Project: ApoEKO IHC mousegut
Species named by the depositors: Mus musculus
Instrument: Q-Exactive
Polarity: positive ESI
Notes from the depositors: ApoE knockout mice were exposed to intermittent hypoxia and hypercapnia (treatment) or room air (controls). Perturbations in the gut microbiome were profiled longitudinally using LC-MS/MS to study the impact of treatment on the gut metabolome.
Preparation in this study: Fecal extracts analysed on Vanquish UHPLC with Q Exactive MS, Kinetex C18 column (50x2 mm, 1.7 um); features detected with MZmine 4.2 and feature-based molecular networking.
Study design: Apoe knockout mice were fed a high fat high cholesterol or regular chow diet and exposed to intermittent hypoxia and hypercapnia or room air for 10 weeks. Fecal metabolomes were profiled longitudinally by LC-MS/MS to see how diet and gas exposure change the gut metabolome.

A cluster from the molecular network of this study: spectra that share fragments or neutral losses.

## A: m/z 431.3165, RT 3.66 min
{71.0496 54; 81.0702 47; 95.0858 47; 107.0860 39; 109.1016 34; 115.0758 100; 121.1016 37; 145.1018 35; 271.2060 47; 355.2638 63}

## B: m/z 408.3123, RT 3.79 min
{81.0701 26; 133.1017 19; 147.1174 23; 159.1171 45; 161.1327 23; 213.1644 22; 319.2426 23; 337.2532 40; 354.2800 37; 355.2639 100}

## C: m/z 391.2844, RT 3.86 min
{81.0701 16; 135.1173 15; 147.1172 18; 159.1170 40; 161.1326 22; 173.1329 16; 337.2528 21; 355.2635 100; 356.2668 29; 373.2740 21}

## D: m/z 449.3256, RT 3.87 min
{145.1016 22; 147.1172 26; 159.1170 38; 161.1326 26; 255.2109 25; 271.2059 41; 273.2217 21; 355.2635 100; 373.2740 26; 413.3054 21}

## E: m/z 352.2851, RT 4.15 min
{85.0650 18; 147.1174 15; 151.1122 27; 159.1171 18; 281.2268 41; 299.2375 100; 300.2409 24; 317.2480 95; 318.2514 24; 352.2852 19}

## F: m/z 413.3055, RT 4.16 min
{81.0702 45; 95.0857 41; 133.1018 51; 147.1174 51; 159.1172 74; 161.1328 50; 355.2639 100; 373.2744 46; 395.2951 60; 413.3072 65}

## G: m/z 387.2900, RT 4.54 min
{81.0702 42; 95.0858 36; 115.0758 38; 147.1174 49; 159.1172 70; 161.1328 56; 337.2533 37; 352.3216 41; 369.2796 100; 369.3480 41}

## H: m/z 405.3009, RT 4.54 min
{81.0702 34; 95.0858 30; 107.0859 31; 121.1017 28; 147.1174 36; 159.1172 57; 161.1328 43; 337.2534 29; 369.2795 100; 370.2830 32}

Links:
B - C: 17.0279 (+H3N)
H - C: 14.0165 (+CH2)
D - C: 58.0412 (+C3H6O)
B - E: 56.0272 (+C3H4O)
H - G: 18.0109 (+H2O)
D - F: 36.0201 (+H4O2)
D - A: 18.0091 (+H2O)

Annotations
C: Assigned ions: 355.2635 C24H35O2+, 159.1170 C12H15+. cholic acid, CC(CCC(=O)O)C1CCC2C3C(O)CC4CC(O)CCC4(C)C3CC(O)C12C or a close isomer (C24H40O5, [M+H-H2O]+). Class: Steroids and steroid derivatives.
B: Peaks explained: 355.2639 C24H35O2+, 337.2532 C24H33O+, 159.1171 C12H15+. Ion formula C24H42NO4+; adduct and structure open. Class: Steroids and steroid derivatives.
H: Main product ions: 369.2795 C25H37O2+, 161.1328 C12H17+, 159.1172 C12H15+, 147.1174 C11H15+, 107.0859 C8H11+, 81.0702 C6H9+. Level 4: C25H41O4+.
D: Level 3: related to the [M+H-H2O]+ ion of cholic acid, CC(CCC(=O)O)C1CCC2C3C(O)CC4CC(O)CCC4(C)C3CC(O)C12C, with +C3H6O (+58.0419 Da). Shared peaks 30, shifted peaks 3. Ion formula C27H45O5+. The formula is firmer than the structure.
E: Fragment formulas: 317.2480 C21H33O2+, 299.2375 C21H31O+, 281.2268 C21H29+. C21H38NO3+; most likely C21H34O3 as [M+NH4]+. No structure assigned. Class: Steroids and steroid derivatives.
G: Ion formula C25H39O3+; adduct and structure open. Class: Steroids and steroid derivatives.
F: Peaks explained: 395.2951 C27H39O2+, 159.1172 C12H15+. Level 3: related to the [M+H-H2O]+ ion of 9-acetyl-17-hydroxy-10,14-dimethyl-20-oxahexacyclo[11.9.0.0<2,10>.0<4,9>.0<14, 19>.0<19,21>]docosane, CC(=O)C12CCCCC1CC1C3CC4OC45CC(O)CCC5(C)C3CCC12C, with +C2H4O (+44.0262 Da). (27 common, 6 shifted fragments) Ion formula C27H41O3+. The formula is firmer than the structure.
A: Formula only (level 4): ion C27H43O4+; adduct uncertain.
